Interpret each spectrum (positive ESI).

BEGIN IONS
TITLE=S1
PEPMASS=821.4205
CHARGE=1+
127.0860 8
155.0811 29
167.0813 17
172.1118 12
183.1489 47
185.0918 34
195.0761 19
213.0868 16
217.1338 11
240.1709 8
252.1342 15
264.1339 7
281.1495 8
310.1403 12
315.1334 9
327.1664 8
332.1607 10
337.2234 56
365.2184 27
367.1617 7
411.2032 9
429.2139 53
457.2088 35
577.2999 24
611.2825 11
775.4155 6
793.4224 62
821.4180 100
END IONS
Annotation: Ion C41H57N8O10+, likely [M+H]+ of C41H56N8O10; structure open. RT = 400 s.
Peaks: m/z 821.4180 C41H57N8O10+ precursor | m/z 793.4224 C40H57N8O9+ (CO lost) | m/z 775.4155 C40H55N8O8+ (CH2O2 lost) | m/z 315.1334 C17H19N2O4+ | m/z 281.1495 C14H21N2O4+ | m/z 264.1339 C13H18N3O3+ | m/z 252.1342 C12H18N3O3+ | m/z 240.1709 C12H22N3O2+ | m/z 217.1338 C13H17N2O+ | m/z 213.0868 C9H13N2O4+ | m/z 195.0761 C9H11N2O3+ | m/z 185.0918 C8H13N2O3+ | m/z 183.1489 C10H19N2O+ | m/z 172.1118 C12H14N+ | m/z 167.0813 C8H11N2O2+ | m/z 155.0811 C7H11N2O2+ | m/z 127.0860 C6H11N2O+

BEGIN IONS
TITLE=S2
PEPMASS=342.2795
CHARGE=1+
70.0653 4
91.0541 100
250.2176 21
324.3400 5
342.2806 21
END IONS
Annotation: Composition C23H36NO+; not identified further. RT = 403 s.
Peaks: m/z 342.2806 C23H36NO+ precursor | m/z 250.2176 C16H28NO+ (C7H8 lost) | m/z 91.0541 C7H7+ | m/z 70.0653 C4H8N+

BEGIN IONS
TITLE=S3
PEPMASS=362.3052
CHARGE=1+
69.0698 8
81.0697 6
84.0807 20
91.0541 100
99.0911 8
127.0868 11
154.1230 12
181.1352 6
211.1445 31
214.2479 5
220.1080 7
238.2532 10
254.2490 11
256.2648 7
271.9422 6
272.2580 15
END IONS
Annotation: Composition C23H40NO2+; not identified further. RT = 404 s.
Candidates for C23H40NO2 [M]+, with the chance of each: C[N+](C)(CCCCCCCCCCCCCC(=O)O)Cc1ccccc1 0.24 | something else 0.76
Peaks: m/z 272.2580 C16H34NO2+ (C7H6 lost) | m/z 256.2648 C16H34NO+ | m/z 254.2490 C16H32NO+ | m/z 238.2532 C16H32N+ | m/z 154.1230 C9H16NO+ | m/z 91.0541 C7H7+ | m/z 84.0807 C5H10N+ | m/z 81.0697 C6H9+ | m/z 69.0698 C5H9+

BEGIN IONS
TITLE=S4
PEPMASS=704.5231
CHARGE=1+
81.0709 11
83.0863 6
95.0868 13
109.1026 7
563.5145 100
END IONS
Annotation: Composition C38H75NO8P+; not identified further. Likely class: Glycerophospholipids. RT = 408 s.
Peaks: m/z 563.5145 C33H72O4P+ | m/z 83.0863 C6H11+

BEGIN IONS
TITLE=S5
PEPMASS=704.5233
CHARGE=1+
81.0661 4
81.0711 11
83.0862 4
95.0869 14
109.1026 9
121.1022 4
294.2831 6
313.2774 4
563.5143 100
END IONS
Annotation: Composition C38H75NO8P+; not identified further. Likely class: Glycerophospholipids. RT = 418 s.
Peaks: m/z 563.5143 C33H72O4P+ | m/z 83.0862 C6H11+

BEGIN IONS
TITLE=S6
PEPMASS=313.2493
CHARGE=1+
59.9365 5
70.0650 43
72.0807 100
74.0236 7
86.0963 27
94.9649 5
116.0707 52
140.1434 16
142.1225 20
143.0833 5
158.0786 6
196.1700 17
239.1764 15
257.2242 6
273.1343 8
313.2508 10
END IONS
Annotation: Ion C17H33N2O3+, likely [M+H]+ of C17H32N2O3; structure open. Likely class: Carboxylic acids and derivatives. RT = 420 s.
Candidates for C17H32N2O3 [M+H]+, with the chance of each: CC(C)C(N)C(=O)N1CCCC1C(=O)CC(C(C)C)C(C)O 0.26 | something else 0.74
Peaks: m/z 313.2508 C17H33N2O3+ precursor | m/z 239.1764 C13H23N2O2+ (C4H10O lost) | m/z 196.1700 C12H22NO+ | m/z 142.1225 C8H16NO+ | m/z 140.1434 C9H18N+ | m/z 116.0707 C5H10NO2+ | m/z 86.0963 C5H12N+ | m/z 74.0236 C2H4NO2+ | m/z 72.0807 C4H10N+ | m/z 70.0650 C4H8N+

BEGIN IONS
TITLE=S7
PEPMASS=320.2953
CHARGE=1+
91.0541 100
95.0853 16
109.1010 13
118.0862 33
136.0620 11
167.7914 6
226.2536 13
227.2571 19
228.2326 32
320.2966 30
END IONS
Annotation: Composition C21H38NO+; not identified further. Likely class: Benzene and substituted derivatives. RT = 420 s.
Candidates for C21H38NO [M]+, with the chance of each: benzyl-(2-hydroxydodecyl)-dimethylazanium, CCCCCCCCCCC(O)C[N+](C)(C)Cc1ccccc1 0.30 | something else 0.70
Peaks: m/z 320.2966 C21H38NO+ precursor | m/z 228.2326 C14H30NO+ (C7H8 lost) | m/z 226.2536 C15H32N+ (C6H6O lost) | m/z 109.1010 C8H13+ | m/z 95.0853 C7H11+ | m/z 91.0541 C7H7+

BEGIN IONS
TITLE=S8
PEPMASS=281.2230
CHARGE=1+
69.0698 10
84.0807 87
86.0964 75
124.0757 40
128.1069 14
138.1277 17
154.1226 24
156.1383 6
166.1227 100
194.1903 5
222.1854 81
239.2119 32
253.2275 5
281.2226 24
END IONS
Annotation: Composition C16H29N2O2+; not identified further. RT = 421 s.
Peaks: m/z 281.2226 C16H29N2O2+ precursor | m/z 253.2275 C15H29N2O+ (CO lost) | m/z 239.2119 C14H27N2O+ (C2H2O lost) | m/z 222.1854 C14H24NO+ (C2H5NO lost) | m/z 194.1903 C13H24N+ (C3H5NO2 lost) | m/z 166.1227 C10H16NO+ | m/z 156.1383 C9H18NO+ | m/z 154.1226 C9H16NO+ | m/z 138.1277 C9H16N+ | m/z 128.1069 C7H14NO+ | m/z 124.0757 C7H10NO+ | m/z 86.0964 C5H12N+ | m/z 84.0807 C5H10N+ | m/z 69.0698 C5H9+

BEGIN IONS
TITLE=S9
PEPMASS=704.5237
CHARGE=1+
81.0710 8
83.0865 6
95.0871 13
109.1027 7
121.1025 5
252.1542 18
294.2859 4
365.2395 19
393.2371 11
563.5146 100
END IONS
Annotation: Composition C38H75NO8P+; not identified further. Likely class: Glycerophospholipids. RT = 422 s.
Peaks: m/z 563.5146 C33H72O4P+ | m/z 83.0865 C6H11+

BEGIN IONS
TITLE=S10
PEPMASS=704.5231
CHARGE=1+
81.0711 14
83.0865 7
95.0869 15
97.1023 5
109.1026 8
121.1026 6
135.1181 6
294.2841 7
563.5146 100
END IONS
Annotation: Composition C38H75NO8P+; not identified further. Likely class: Glycerophospholipids. RT = 425 s.
Peaks: m/z 563.5146 C33H72O4P+ | m/z 83.0865 C6H11+

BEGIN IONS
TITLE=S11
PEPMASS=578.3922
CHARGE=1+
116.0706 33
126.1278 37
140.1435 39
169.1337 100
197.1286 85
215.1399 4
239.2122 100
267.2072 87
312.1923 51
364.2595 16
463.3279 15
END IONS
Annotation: Ion C30H52N5O6+, likely [M+H]+ of C30H51N5O6; structure open. Likely class: Polypeptides. RT = 425 s.
Peaks: m/z 463.3279 C25H43N4O4+ | m/z 364.2595 C20H34N3O3+ | m/z 312.1923 C15H26N3O4+ | m/z 267.2072 C15H27N2O2+ | m/z 239.2122 C14H27N2O+ | m/z 215.1399 C10H19N2O3+ | m/z 197.1286 C10H17N2O2+ | m/z 169.1337 C9H17N2O+ | m/z 140.1435 C9H18N+ | m/z 126.1278 C8H16N+ | m/z 116.0706 C5H10NO2+

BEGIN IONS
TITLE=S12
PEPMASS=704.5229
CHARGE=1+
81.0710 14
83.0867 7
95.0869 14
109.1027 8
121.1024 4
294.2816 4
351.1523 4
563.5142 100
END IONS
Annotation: Composition C38H75NO8P+; not identified further. Likely class: Glycerophospholipids. RT = 431 s.
Peaks: m/z 563.5142 C33H72O4P+

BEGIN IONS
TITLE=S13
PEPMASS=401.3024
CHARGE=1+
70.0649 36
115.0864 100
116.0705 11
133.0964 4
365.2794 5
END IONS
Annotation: Ion C21H41N2O5+, likely [M+H]+ of C21H40N2O5; structure open. RT = 436 s.
Peaks: m/z 365.2794 C21H37N2O3+ (2 H2O lost) | m/z 133.0964 C5H13N2O2+ | m/z 116.0705 C5H10NO2+ | m/z 115.0864 C5H11N2O+ | m/z 70.0649 C4H8N+

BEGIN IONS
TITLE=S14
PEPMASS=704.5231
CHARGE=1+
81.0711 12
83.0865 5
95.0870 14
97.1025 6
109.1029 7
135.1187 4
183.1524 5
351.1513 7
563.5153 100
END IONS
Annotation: Composition C38H75NO8P+; not identified further. Likely class: Glycerophospholipids. RT = 436 s.
Peaks: m/z 563.5153 C33H72O4P+ | m/z 83.0865 C6H11+

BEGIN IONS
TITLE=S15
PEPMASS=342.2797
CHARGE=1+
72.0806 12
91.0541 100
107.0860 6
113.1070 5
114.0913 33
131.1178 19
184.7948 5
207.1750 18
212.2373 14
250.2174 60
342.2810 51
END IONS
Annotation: Composition C23H36NO+; not identified further. RT = 442 s.
Peaks: m/z 342.2810 C23H36NO+ precursor | m/z 250.2174 C16H28NO+ (C7H8 lost) | m/z 212.2373 C14H30N+ | m/z 207.1750 C14H23O+ | m/z 114.0913 C6H12NO+ | m/z 107.0860 C8H11+ | m/z 91.0541 C7H7+ | m/z 72.0806 C4H10N+

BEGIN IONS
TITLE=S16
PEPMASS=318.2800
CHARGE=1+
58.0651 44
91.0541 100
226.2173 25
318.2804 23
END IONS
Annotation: Ion C21H36NO+, likely [M]+ of C21H36NO; structure open. Likely class: Benzene and substituted derivatives. RT = 443 s.
Candidates for C21H36NO [M]+, with the chance of each: CC(=O)CCCCCCCCCC[N+](C)(C)Cc1ccccc1 (in silico) 0.23 | something else 0.77
Peaks: m/z 318.2804 C21H36NO+ precursor | m/z 226.2173 C14H28NO+ (C7H8 lost) | m/z 91.0541 C7H7+ | m/z 58.0651 C3H8N+

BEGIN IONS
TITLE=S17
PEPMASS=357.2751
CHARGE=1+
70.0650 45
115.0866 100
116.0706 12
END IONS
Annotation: Ion C19H37N2O4+, likely [M+H]+ of C19H36N2O4; structure open. Likely class: Carboxylic acids and derivatives. RT = 445 s.
Peaks: m/z 116.0706 C5H10NO2+ | m/z 115.0866 C5H11N2O+ | m/z 70.0650 C4H8N+

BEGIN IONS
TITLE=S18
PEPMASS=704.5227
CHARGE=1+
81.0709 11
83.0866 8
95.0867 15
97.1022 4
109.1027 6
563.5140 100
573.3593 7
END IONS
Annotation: Composition C38H75NO8P+; not identified further. Likely class: Glycerophospholipids. RT = 449 s.
Peaks: m/z 563.5140 C33H72O4P+ | m/z 97.1022 C7H13+

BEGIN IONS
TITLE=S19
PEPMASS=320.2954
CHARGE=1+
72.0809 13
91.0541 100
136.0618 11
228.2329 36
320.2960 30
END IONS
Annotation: Composition C21H38NO+; not identified further. Likely class: Benzene and substituted derivatives. RT = 451 s.
Candidates for C21H38NO [M]+, with the chance of each: benzyl-(2-hydroxydodecyl)-dimethylazanium, CCCCCCCCCCC(O)C[N+](C)(C)Cc1ccccc1 0.18 | benzyl-(12-hydroxydodecyl)-dimethylazanium, C[N+](C)(CCCCCCCCCCCCO)Cc1ccccc1 0.12 | benzyl-(11-hydroxydodecyl)-dimethylazanium, CC(O)CCCCCCCCCC[N+](C)(C)Cc1ccccc1 0.05 | something else 0.65
Peaks: m/z 320.2960 C21H38NO+ precursor | m/z 228.2329 C14H30NO+ (C7H8 lost) | m/z 91.0541 C7H7+ | m/z 72.0809 C4H10N+

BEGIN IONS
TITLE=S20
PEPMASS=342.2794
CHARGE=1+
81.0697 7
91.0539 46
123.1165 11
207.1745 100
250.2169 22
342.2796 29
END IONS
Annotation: Composition C23H36NO+; not identified further. RT = 453 s.
Peaks: m/z 342.2796 C23H36NO+ precursor | m/z 250.2169 C16H28NO+ (C7H8 lost) | m/z 207.1745 C14H23O+ | m/z 123.1165 C9H15+ | m/z 91.0539 C7H7+ | m/z 81.0697 C6H9+

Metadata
Organism: Burkholderia
Acquired on: Orbitrap ID-X
Method: Orbitrap ID-X LC-MS/MS
Medium: M20
Extract: butanol
Title: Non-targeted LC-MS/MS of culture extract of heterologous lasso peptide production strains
